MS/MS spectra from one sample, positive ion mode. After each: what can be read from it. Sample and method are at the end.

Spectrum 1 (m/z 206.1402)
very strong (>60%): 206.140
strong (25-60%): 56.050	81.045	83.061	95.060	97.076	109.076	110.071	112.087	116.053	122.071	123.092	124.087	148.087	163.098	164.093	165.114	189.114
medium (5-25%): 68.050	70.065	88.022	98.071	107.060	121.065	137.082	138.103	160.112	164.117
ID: Best ion formula, uncertain: C10H16N5+. Retention time: 4.6 min.
Fragment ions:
- m/z 56.050 C3H6N+
- m/z 68.050 C4H6N+
- m/z 70.065 C4H8N+
- m/z 81.045 C4H5N2+
- m/z 83.061 C4H7N2+
- m/z 95.060 C5H7N2+
- m/z 97.076 C5H9N2+
- m/z 98.071 C4H8N3+
- m/z 107.060 C6H7N2+ loss of C4H9N3
- m/z 109.076 C6H9N2+ loss of C4H7N3
- m/z 110.071 C5H8N3+ loss of C5H8N2
- m/z 112.087 C5H10N3+ loss of C5H6N2
- m/z 122.071 C6H8N3+ loss of C4H8N2
- m/z 123.092 C7H11N2+ loss of C3H5N3
- m/z 124.087 C6H10N3+ loss of C4H6N2
- m/z 137.082 C6H9N4+ loss of C4H7N
- m/z 138.103 C7H12N3+ loss of C3H4N2
- m/z 148.087 C8H10N3+ loss of C2H6N2
- m/z 163.098 C8H11N4+ loss of C2H5N
- m/z 164.093 C7H10N5+ loss of C3H6
- m/z 165.114 C8H13N4+ loss of C2H3N
- m/z 189.114 C10H13N4+ loss of NH3
- m/z 206.140 precursor

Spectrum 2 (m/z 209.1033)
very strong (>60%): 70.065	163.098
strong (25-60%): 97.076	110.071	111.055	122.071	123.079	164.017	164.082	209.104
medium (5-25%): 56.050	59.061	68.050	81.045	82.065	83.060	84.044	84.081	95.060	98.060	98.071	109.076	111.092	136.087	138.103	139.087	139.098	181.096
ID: Composition C9H13N4O2+; not identified further. Class: Carboxylic acids and derivatives. Retention time: 4.6 min.
Ranked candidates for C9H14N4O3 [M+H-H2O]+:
- Carnosine, NCCC(=O)NC(Cc1cnc[nH]1)C(=O)O: 22%
- something else: 78%
Fragment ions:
- m/z 56.050 C3H6N+
- m/z 59.061 C2H7N2+
- m/z 68.050 C4H6N+
- m/z 70.065 C4H8N+
- m/z 81.045 C4H5N2+
- m/z 82.065 C5H8N+
- m/z 83.060 C4H7N2+
- m/z 84.044 C4H6NO+
- m/z 84.081 C5H10N+
- m/z 95.060 C5H7N2+
- m/z 97.076 C5H9N2+
- m/z 98.060 C5H8NO+
- m/z 98.071 C4H8N3+
- m/z 109.076 C6H9N2+
- m/z 110.071 C5H8N3+ loss of C4H5NO2
- m/z 111.055 C5H7N2O+ loss of C4H6N2O
- m/z 111.092 C6H11N2+ loss of C3H2N2O2
- m/z 122.071 C6H8N3+ loss of C3H5NO2
- m/z 123.079 C6H9N3+•
- m/z 136.087 C7H10N3+ loss of C2H3NO2
- m/z 138.103 C7H12N3+ loss of C2HNO2
- m/z 139.087 C7H11N2O+ loss of C2H2N2O
- m/z 139.098 C6H11N4+ loss of C3H2O2
- m/z 163.098 C8H11N4+ loss of CH2O2
- m/z 164.082 C8H10N3O+ loss of CH3NO
- m/z 209.104 precursor

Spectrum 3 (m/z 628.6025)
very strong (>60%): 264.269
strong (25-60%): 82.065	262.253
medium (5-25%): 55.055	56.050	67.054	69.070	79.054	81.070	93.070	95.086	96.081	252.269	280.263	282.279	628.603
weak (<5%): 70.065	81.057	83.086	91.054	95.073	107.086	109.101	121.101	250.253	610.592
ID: Fragments are those of a ceramide. Mass fits Cer 42:3;O2, C42H79NO3, as [M+H-H2O]+. Retention time: 4.6 min.
Fragment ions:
- m/z 55.055 C4H7+
- m/z 56.050 C3H6N+
- m/z 67.054 C5H7+
- m/z 69.070 C5H9+
- m/z 79.054 C6H7+
- m/z 81.070 C6H9+
- m/z 82.065 C5H8N+
- m/z 93.070 C7H9+
- m/z 95.086 C7H11+
- m/z 96.081 C6H10N+
- m/z 252.269 C17H34N+
- m/z 262.253 C18H32N+
- m/z 264.269 C18H34N+
- m/z 280.263 C18H34NO+
- m/z 282.279 C18H36NO+
- m/z 628.603 precursor

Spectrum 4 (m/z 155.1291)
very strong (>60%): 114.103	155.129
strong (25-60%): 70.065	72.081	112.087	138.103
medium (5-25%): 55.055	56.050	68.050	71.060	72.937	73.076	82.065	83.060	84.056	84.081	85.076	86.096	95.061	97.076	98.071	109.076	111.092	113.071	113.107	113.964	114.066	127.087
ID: Composition C7H15N4+; not identified further. Retention time: 4.6 min.
Fragment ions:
- m/z 55.055 C4H7+
- m/z 56.050 C3H6N+ loss of C4H9N3
- m/z 68.050 C4H6N+ loss of C3H9N3
- m/z 70.065 C4H8N+ loss of C3H7N3
- m/z 71.060 C3H7N2+ loss of C4H8N2
- m/z 72.081 C4H10N+ loss of C3H5N3
- m/z 73.076 C3H9N2+ loss of C4H6N2
- m/z 82.065 C5H8N+ loss of C2H7N3
- m/z 83.060 C4H7N2+ loss of C3H8N2
- m/z 84.056 C3H6N3+ loss of C4H9N
- m/z 84.081 C5H10N+ loss of C2H5N3
- m/z 85.076 C4H9N2+ loss of C3H6N2
- m/z 86.096 C5H12N+ loss of C2H3N3
- m/z 95.061 C5H7N2+ loss of C2H8N2
- m/z 97.076 C5H9N2+ loss of C2H6N2
- m/z 98.071 C4H8N3+ loss of C3H7N
- m/z 109.076 C6H9N2+ loss of CH6N2
- m/z 111.092 C6H11N2+ loss of CH4N2
- m/z 112.087 C5H10N3+ loss of C2H5N
- m/z 113.107 C6H13N2+ loss of CH2N2
- m/z 114.103 C5H12N3+ loss of C2H3N
- m/z 138.103 C7H12N3+ loss of NH3
- m/z 155.129 precursor

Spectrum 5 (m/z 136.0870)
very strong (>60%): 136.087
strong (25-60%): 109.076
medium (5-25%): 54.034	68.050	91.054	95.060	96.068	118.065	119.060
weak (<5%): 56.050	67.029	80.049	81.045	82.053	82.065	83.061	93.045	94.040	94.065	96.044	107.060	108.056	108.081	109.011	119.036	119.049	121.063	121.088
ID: Composition C7H10N3+; not identified further. Retention time: 4.7 min.
Fragment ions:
- m/z 54.034 C3H4N+ loss of C4H6N2
- m/z 56.050 C3H6N+ loss of C4H4N2
- m/z 67.029 C3H3N2+ loss of C4H7N
- m/z 68.050 C4H6N+ loss of C3H4N2
- m/z 80.049 C5H6N+ loss of C2H4N2
- m/z 81.045 C4H5N2+ loss of C3H5N
- m/z 82.065 C5H8N+ loss of C2H2N2
- m/z 83.061 C4H7N2+ loss of C3H3N
- m/z 93.045 C5H5N2+ loss of C2H5N
- m/z 94.040 C4H4N3+ loss of C3H6
- m/z 94.065 C6H8N+ loss of CH2N2
- m/z 95.060 C5H7N2+ loss of C2H3N
- m/z 107.060 C6H7N2+ loss of CH3N
- m/z 108.056 C5H6N3+ loss of C2H4
- m/z 109.076 C6H9N2+ loss of HCN
- m/z 119.060 C7H7N2+ loss of NH3
- m/z 136.087 precursor

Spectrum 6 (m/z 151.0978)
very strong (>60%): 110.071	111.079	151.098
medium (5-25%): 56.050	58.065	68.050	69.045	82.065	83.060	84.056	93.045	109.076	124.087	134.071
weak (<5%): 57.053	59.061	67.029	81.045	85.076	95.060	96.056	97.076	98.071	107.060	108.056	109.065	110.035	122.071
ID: Composition C7H11N4+; not identified further. Retention time: 4.7 min.
Fragment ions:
- m/z 56.050 C3H6N+ loss of C4H5N3
- m/z 58.065 C3H8N+ loss of C4H3N3
- m/z 67.029 C3H3N2+ loss of C4H8N2
- m/z 68.050 C4H6N+ loss of C3H5N3
- m/z 69.045 C3H5N2+ loss of C4H6N2
- m/z 81.045 C4H5N2+ loss of C3H6N2
- m/z 82.065 C5H8N+ loss of C2H3N3
- m/z 83.060 C4H7N2+ loss of C3H4N2
- m/z 84.056 C3H6N3+ loss of C4H5N
- m/z 93.045 C5H5N2+ loss of C2H6N2
- m/z 95.060 C5H7N2+ loss of C2H4N2
- m/z 107.060 C6H7N2+ loss of CH4N2
- m/z 108.056 C5H6N3+ loss of C2H5N
- m/z 109.076 C6H9N2+ loss of CH2N2
- m/z 110.071 C5H8N3+ loss of C2H3N
- m/z 124.087 C6H10N3+ loss of HCN
- m/z 134.071 C7H8N3+ loss of NH3
- m/z 151.098 precursor

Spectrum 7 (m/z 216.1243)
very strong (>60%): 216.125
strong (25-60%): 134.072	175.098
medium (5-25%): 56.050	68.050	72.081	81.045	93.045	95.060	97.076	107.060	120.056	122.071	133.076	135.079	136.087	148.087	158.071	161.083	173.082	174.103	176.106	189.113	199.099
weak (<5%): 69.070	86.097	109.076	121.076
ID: Composition C11H14N5+; not identified further. Retention time: 4.7 min.
Fragment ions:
- m/z 56.050 C3H6N+
- m/z 68.050 C4H6N+
- m/z 69.070 C5H9+
- m/z 72.081 C4H10N+
- m/z 81.045 C4H5N2+
- m/z 93.045 C5H5N2+
- m/z 95.060 C5H7N2+
- m/z 97.076 C5H9N2+
- m/z 107.060 C6H7N2+
- m/z 109.076 C6H9N2+
- m/z 120.056 C6H6N3+ loss of C5H8N2
- m/z 121.076 C7H9N2+ loss of C4H5N3
- m/z 122.071 C6H8N3+ loss of C5H6N2
- m/z 133.076 C8H9N2+ loss of C3H5N3
- m/z 134.072 C7H8N3+ loss of C4H6N2
- m/z 135.079 C7H9N3+•
- m/z 136.087 C7H10N3+ loss of C4H4N2
- m/z 148.087 C8H10N3+ loss of C3H4N2
- m/z 158.071 C9H8N3+ loss of C2H6N2
- m/z 161.083 C8H9N4+ loss of C3H5N
- m/z 173.082 C9H9N4+ loss of C2H5N
- m/z 174.103 C10H12N3+ loss of CH2N2
- m/z 175.098 C9H11N4+ loss of C2H3N
- m/z 176.106 C9H12N4+•
- m/z 189.113 C10H13N4+ loss of HCN
- m/z 216.125 precursor

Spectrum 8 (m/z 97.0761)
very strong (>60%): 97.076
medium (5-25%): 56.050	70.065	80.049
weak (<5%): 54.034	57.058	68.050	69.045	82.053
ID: Composition C5H9N2+; not identified further. Retention time: 4.8 min.
Fragment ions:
- m/z 54.034 C3H4N+ loss of C2H5N
- m/z 56.050 C3H6N+ loss of C2H3N
- m/z 68.050 C4H6N+ loss of CH3N
- m/z 69.045 C3H5N2+ loss of C2H4
- m/z 70.065 C4H8N+ loss of HCN
- m/z 80.049 C5H6N+ loss of NH3
- m/z 97.076 precursor

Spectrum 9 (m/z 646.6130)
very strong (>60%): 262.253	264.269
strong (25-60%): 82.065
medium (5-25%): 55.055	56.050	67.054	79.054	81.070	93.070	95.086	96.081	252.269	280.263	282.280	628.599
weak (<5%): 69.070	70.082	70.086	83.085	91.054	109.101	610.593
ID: Fragments are those of a ceramide. Mass fits Cer 42:3;O2, C42H79NO3, as [M+H]+. Retention time: 4.8 min.
Fragment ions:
- m/z 55.055 C4H7+
- m/z 56.050 C3H6N+
- m/z 67.054 C5H7+
- m/z 69.070 C5H9+
- m/z 79.054 C6H7+
- m/z 81.070 C6H9+
- m/z 82.065 C5H8N+
- m/z 93.070 C7H9+
- m/z 95.086 C7H11+
- m/z 96.081 C6H10N+
- m/z 252.269 C17H34N+
- m/z 262.253 C18H32N+
- m/z 264.269 C18H34N+
- m/z 280.263 C18H34NO+
- m/z 282.280 C18H36NO+
- m/z 610.593 C42H76NO+ loss of 2 H2O

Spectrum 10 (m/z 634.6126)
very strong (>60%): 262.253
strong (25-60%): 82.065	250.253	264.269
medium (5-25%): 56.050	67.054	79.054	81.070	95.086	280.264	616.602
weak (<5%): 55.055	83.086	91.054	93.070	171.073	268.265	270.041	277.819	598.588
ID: C41H80NO3+; most likely C41H79NO3 as [M+H]+. No structure assigned. Retention time: 4.8 min.
Fragment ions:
- m/z 56.050 C3H6N+
- m/z 67.054 C5H7+
- m/z 79.054 C6H7+
- m/z 81.070 C6H9+
- m/z 82.065 C5H8N+
- m/z 83.086 C6H11+
- m/z 93.070 C7H9+
- m/z 95.086 C7H11+
- m/z 250.253 C17H32N+
- m/z 262.253 C18H32N+
- m/z 264.269 C18H34N+
- m/z 280.264 C18H34NO+
- m/z 616.602 C41H78NO2+ loss of H2O

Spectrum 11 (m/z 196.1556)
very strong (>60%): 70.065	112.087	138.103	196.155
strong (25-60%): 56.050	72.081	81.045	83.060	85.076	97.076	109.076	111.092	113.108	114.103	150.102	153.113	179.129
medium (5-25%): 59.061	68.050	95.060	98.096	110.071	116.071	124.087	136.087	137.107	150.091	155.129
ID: Composition C9H18N5+; not identified further. Retention time: 4.8 min.
Fragment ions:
- m/z 56.050 C3H6N+
- m/z 59.061 C2H7N2+
- m/z 68.050 C4H6N+
- m/z 70.065 C4H8N+
- m/z 72.081 C4H10N+
- m/z 81.045 C4H5N2+
- m/z 83.060 C4H7N2+
- m/z 85.076 C4H9N2+
- m/z 95.060 C5H7N2+
- m/z 97.076 C5H9N2+ loss of C4H9N3
- m/z 98.096 C6H12N+ loss of C3H6N4
- m/z 109.076 C6H9N2+ loss of C3H9N3
- m/z 110.071 C5H8N3+ loss of C4H10N2
- m/z 111.092 C6H11N2+ loss of C3H7N3
- m/z 112.087 C5H10N3+ loss of C4H8N2
- m/z 113.108 C6H13N2+ loss of C3H5N3
- m/z 114.103 C5H12N3+ loss of C4H6N2
- m/z 124.087 C6H10N3+ loss of C3H8N2
- m/z 136.087 C7H10N3+ loss of C2H8N2
- m/z 137.107 C8H13N2+ loss of CH5N3
- m/z 138.103 C7H12N3+ loss of C2H6N2
- m/z 150.102 C8H12N3+ loss of CH6N2
- m/z 153.113 C7H13N4+ loss of C2H5N
- m/z 155.129 C7H15N4+ loss of C2H3N
- m/z 179.129 C9H15N4+ loss of NH3
- m/z 196.155 precursor

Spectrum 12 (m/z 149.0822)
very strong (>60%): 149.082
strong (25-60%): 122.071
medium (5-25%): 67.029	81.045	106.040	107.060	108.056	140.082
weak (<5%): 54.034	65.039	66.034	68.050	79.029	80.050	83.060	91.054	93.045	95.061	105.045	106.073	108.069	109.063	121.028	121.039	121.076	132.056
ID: Composition C7H9N4+; not identified further. Retention time: 4.8 min.
Fragment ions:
- m/z 54.034 C3H4N+ loss of C4H5N3
- m/z 67.029 C3H3N2+ loss of C4H6N2
- m/z 68.050 C4H6N+ loss of C3H3N3
- m/z 79.029 C4H3N2+ loss of C3H6N2
- m/z 80.050 C5H6N+ loss of C2H3N3
- m/z 81.045 C4H5N2+ loss of C3H4N2
- m/z 95.061 C5H7N2+ loss of C2H2N2
- m/z 106.040 C5H4N3+ loss of C2H5N
- m/z 107.060 C6H7N2+ loss of CH2N2
- m/z 108.056 C5H6N3+ loss of C2H3N
- m/z 108.069 C6H8N2+•
- m/z 122.071 C6H8N3+ loss of HCN
- m/z 132.056 C7H6N3+ loss of NH3
- m/z 149.082 precursor

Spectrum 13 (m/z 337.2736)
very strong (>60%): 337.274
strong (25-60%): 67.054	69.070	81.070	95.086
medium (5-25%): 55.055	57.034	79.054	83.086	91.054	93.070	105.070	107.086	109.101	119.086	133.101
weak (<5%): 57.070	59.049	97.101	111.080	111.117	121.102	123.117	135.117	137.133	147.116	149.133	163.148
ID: Composition C21H37O3+; not identified further. Retention time: 4.8 min.
Fragment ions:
- m/z 55.055 C4H7+
- m/z 57.034 C3H5O+
- m/z 57.070 C4H9+
- m/z 67.054 C5H7+
- m/z 69.070 C5H9+
- m/z 79.054 C6H7+
- m/z 81.070 C6H9+
- m/z 83.086 C6H11+
- m/z 91.054 C7H7+
- m/z 93.070 C7H9+
- m/z 95.086 C7H11+
- m/z 97.101 C7H13+
- m/z 105.070 C8H9+
- m/z 107.086 C8H11+
- m/z 109.101 C8H13+
- m/z 111.080 C7H11O+
- m/z 119.086 C9H11+
- m/z 121.102 C9H13+
- m/z 123.117 C9H15+
- m/z 133.101 C10H13+
- m/z 149.133 C11H17+
- m/z 163.148 C12H19+
- m/z 337.274 precursor

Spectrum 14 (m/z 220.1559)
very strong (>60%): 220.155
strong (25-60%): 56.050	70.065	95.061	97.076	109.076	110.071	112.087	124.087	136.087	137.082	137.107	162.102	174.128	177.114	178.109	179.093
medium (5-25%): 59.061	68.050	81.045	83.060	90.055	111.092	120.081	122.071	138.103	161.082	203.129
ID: Composition C11H18N5+; not identified further. This ion alone may not settle the call. Retention time: 4.8 min.
Fragment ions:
- m/z 56.050 C3H6N+
- m/z 59.061 C2H7N2+
- m/z 68.050 C4H6N+
- m/z 70.065 C4H8N+
- m/z 81.045 C4H5N2+
- m/z 83.060 C4H7N2+
- m/z 95.061 C5H7N2+
- m/z 97.076 C5H9N2+
- m/z 109.076 C6H9N2+
- m/z 110.071 C5H8N3+
- m/z 111.092 C6H11N2+
- m/z 112.087 C5H10N3+
- m/z 120.081 C8H10N+
- m/z 122.071 C6H8N3+ loss of C5H10N2
- m/z 124.087 C6H10N3+ loss of C5H8N2
- m/z 136.087 C7H10N3+ loss of C4H8N2
- m/z 137.082 C6H9N4+ loss of C5H9N
- m/z 137.107 C8H13N2+ loss of C3H5N3
- m/z 138.103 C7H12N3+ loss of C4H6N2
- m/z 161.082 C8H9N4+ loss of C3H9N
- m/z 162.102 C9H12N3+ loss of C2H6N2
- m/z 178.109 C8H12N5+ loss of C3H6
- m/z 203.129 C11H15N4+ loss of NH3
- m/z 220.155 precursor

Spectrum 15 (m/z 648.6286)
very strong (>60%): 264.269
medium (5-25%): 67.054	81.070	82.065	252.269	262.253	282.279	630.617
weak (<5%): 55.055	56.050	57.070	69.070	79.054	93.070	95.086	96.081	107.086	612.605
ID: Fragments are those of a ceramide. Mass fits Cer 18:1;O2/24:1, C42H81NO3, as [M+H]+. Retention time: 4.9 min.
Fragment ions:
- m/z 56.050 C3H6N+
- m/z 67.054 C5H7+
- m/z 79.054 C6H7+
- m/z 81.070 C6H9+
- m/z 82.065 C5H8N+
- m/z 95.086 C7H11+
- m/z 96.081 C6H10N+
- m/z 252.269 C17H34N+
- m/z 262.253 C18H32N+
- m/z 264.269 C18H34N+
- m/z 282.279 C18H36NO+
- m/z 630.617 C42H80NO2+ loss of H2O

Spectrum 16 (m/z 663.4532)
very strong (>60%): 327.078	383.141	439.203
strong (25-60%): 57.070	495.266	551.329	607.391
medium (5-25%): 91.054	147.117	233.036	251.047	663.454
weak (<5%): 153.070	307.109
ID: Not annotated. Retention time: 4.9 min.

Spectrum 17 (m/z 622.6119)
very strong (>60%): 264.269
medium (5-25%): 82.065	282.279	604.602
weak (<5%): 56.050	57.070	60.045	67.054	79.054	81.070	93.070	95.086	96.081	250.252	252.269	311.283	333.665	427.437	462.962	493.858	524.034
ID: [M+H]+ of Cer 18:1;O2/22:0, C40H79NO3 (rule-based lipid annotation). Retention time: 4.9 min.
Fragment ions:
- m/z 56.050 C3H6N+
- m/z 82.065 C5H8N+
- m/z 96.081 C6H10N+
- m/z 252.269 C17H34N+
- m/z 264.269 C18H34N+
- m/z 282.279 C18H36NO+
- m/z 604.602 C40H78NO2+ loss of H2O

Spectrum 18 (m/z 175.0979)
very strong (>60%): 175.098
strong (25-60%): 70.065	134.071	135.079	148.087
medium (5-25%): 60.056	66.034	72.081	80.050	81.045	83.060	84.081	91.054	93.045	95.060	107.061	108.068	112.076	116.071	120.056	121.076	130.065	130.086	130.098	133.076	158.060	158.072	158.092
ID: Composition C9H11N4+; not identified further. Retention time: 4.9 min.
Fragment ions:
- m/z 66.034 C4H4N+
- m/z 70.065 C4H8N+
- m/z 80.050 C5H6N+ loss of C4H5N3
- m/z 81.045 C4H5N2+ loss of C5H6N2
- m/z 83.060 C4H7N2+ loss of C5H4N2
- m/z 91.054 C7H7+ loss of C2H4N4
- m/z 93.045 C5H5N2+ loss of C4H6N2
- m/z 95.060 C5H7N2+ loss of C4H4N2
- m/z 107.061 C6H7N2+ loss of C3H4N2
- m/z 120.056 C6H6N3+ loss of C3H5N
- m/z 121.076 C7H9N2+ loss of C2H2N2
- m/z 133.076 C8H9N2+ loss of CH2N2
- m/z 134.071 C7H8N3+ loss of C2H3N
- m/z 135.079 C7H9N3+•
- m/z 148.087 C8H10N3+ loss of HCN
- m/z 158.072 C9H8N3+ loss of NH3
- m/z 175.098 precursor

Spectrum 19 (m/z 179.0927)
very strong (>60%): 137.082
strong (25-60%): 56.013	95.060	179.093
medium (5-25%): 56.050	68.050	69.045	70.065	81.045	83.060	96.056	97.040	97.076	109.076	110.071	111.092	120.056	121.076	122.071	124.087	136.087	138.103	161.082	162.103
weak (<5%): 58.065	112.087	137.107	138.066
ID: Composition C8H11N4O+; not identified further. Retention time: 4.9 min.
Fragment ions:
- m/z 56.013 C2H2NO+
- m/z 56.050 C3H6N+
- m/z 58.065 C3H8N+
- m/z 68.050 C4H6N+
- m/z 69.045 C3H5N2+
- m/z 70.065 C4H8N+
- m/z 81.045 C4H5N2+ loss of C4H6N2O
- m/z 83.060 C4H7N2+ loss of C4H4N2O
- m/z 95.060 C5H7N2+ loss of C3H4N2O
- m/z 96.056 C4H6N3+ loss of C4H5NO
- m/z 97.040 C4H5N2O+ loss of C4H6N2
- m/z 97.076 C5H9N2+ loss of C3H2N2O
- m/z 109.076 C6H9N2+ loss of C2H2N2O
- m/z 110.071 C5H8N3+ loss of C3H3NO
- m/z 111.092 C6H11N2+ loss of C2N2O
- m/z 120.056 C6H6N3+ loss of C2H5NO
- m/z 121.076 C7H9N2+ loss of CH2N2O
- m/z 122.071 C6H8N3+ loss of C2H3NO
- m/z 124.087 C6H10N3+ loss of C2HNO
- m/z 136.087 C7H10N3+ loss of HNCO
- m/z 137.082 C6H9N4+ loss of C2H2O
- m/z 138.066 C6H8N3O+ loss of C2H3N
- m/z 161.082 C8H9N4+ loss of H2O
- m/z 179.093 precursor

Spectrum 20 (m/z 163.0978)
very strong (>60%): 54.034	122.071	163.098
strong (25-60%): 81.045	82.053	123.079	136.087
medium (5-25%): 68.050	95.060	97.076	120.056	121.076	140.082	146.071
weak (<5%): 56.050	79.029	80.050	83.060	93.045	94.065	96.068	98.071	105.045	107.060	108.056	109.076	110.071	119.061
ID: Composition C8H11N4+; not identified further. Retention time: 4.9 min.
Fragment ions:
- m/z 54.034 C3H4N+
- m/z 56.050 C3H6N+
- m/z 68.050 C4H6N+ loss of C4H5N3
- m/z 81.045 C4H5N2+ loss of C4H6N2
- m/z 83.060 C4H7N2+ loss of C4H4N2
- m/z 95.060 C5H7N2+ loss of C3H4N2
- m/z 97.076 C5H9N2+ loss of C3H2N2
- m/z 105.045 C6H5N2+ loss of C2H6N2
- m/z 107.060 C6H7N2+ loss of C2H4N2
- m/z 108.056 C5H6N3+ loss of C3H5N
- m/z 110.071 C5H8N3+ loss of C3H3N
- m/z 120.056 C6H6N3+ loss of C2H5N
- m/z 121.076 C7H9N2+ loss of CH2N2
- m/z 122.071 C6H8N3+ loss of C2H3N
- m/z 123.079 C6H9N3+•
- m/z 136.087 C7H10N3+ loss of HCN
- m/z 146.071 C8H8N3+ loss of NH3
- m/z 163.098 precursor

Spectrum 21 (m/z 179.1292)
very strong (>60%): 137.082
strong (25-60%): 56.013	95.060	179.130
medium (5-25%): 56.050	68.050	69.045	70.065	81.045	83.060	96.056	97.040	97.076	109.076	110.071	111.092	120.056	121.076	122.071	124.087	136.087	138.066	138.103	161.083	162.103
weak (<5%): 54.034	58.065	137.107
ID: Composition C9H15N4+; not identified further. Retention time: 5.0 min.
Fragment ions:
- m/z 56.050 C3H6N+
- m/z 58.065 C3H8N+
- m/z 68.050 C4H6N+
- m/z 69.045 C3H5N2+
- m/z 70.065 C4H8N+
- m/z 81.045 C4H5N2+ loss of C5H10N2
- m/z 83.060 C4H7N2+ loss of C5H8N2
- m/z 95.060 C5H7N2+ loss of C4H8N2
- m/z 96.056 C4H6N3+ loss of C5H9N
- m/z 97.076 C5H9N2+ loss of C4H6N2
- m/z 109.076 C6H9N2+ loss of C3H6N2
- m/z 110.071 C5H8N3+ loss of C4H7N
- m/z 111.092 C6H11N2+ loss of C3H4N2
- m/z 120.056 C6H6N3+ loss of C3H9N
- m/z 121.076 C7H9N2+ loss of C2H6N2
- m/z 122.071 C6H8N3+ loss of C3H7N
- m/z 124.087 C6H10N3+ loss of C3H5N
- m/z 136.087 C7H10N3+ loss of C2H5N
- m/z 137.082 C6H9N4+ loss of C3H6
- m/z 137.107 C8H13N2+ loss of CH2N2
- m/z 138.103 C7H12N3+ loss of C2H3N
- m/z 162.103 C9H12N3+ loss of NH3
- m/z 179.130 precursor

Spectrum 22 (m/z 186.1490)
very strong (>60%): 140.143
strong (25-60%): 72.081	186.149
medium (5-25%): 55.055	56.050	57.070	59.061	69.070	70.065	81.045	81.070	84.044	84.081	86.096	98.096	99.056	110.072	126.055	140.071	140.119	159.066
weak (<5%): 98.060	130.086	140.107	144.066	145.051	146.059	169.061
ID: C10H20NO2+; most likely C10H19NO2 as [M+H]+. No structure assigned. Retention time: 5.0 min.
Ranked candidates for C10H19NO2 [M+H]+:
- 3-methyl-2-(pent-4-enylamino)butanoic acid, C=CCCCNC(C(=O)O)C(C)C: 6%
- 2-(cyclopentylamino)-3-methylbutanoic acid, CC(C)C(NC1CCCC1)C(=O)O: 5%
- 3-methyl-2-(3-methylbut-2-enylamino)butanoic acid, CC(C)=CCNC(C(=O)O)C(C)C: 4%
- something else: 85%
Fragment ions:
- m/z 55.055 C4H7+
- m/z 56.050 C3H6N+
- m/z 57.070 C4H9+
- m/z 69.070 C5H9+
- m/z 70.065 C4H8N+
- m/z 72.081 C4H10N+
- m/z 81.070 C6H9+
- m/z 84.044 C4H6NO+
- m/z 84.081 C5H10N+
- m/z 86.096 C5H12N+
- m/z 98.060 C5H8NO+ loss of C5H12O
- m/z 98.096 C6H12N+ loss of C4H8O2
- m/z 130.086 C6H12NO2+ loss of C4H8
- m/z 140.107 C8H14NO+ loss of C2H6O
- m/z 140.143 C9H18N+ loss of CH2O2
- m/z 186.149 precursor

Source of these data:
Source: Mus musculus
Instrument: Q Exactive
This injection: material: small intestine tissue; time: 89 days post infection; treatment: Trypanosoma cruzi infection; setting: jejunum; health: Chagas disease; method: C8 reverse phase, positive mode, Q Exactive ddMS2; distance from anus: 25 cm
Study: Mice GIMap Small-Intestine Positive
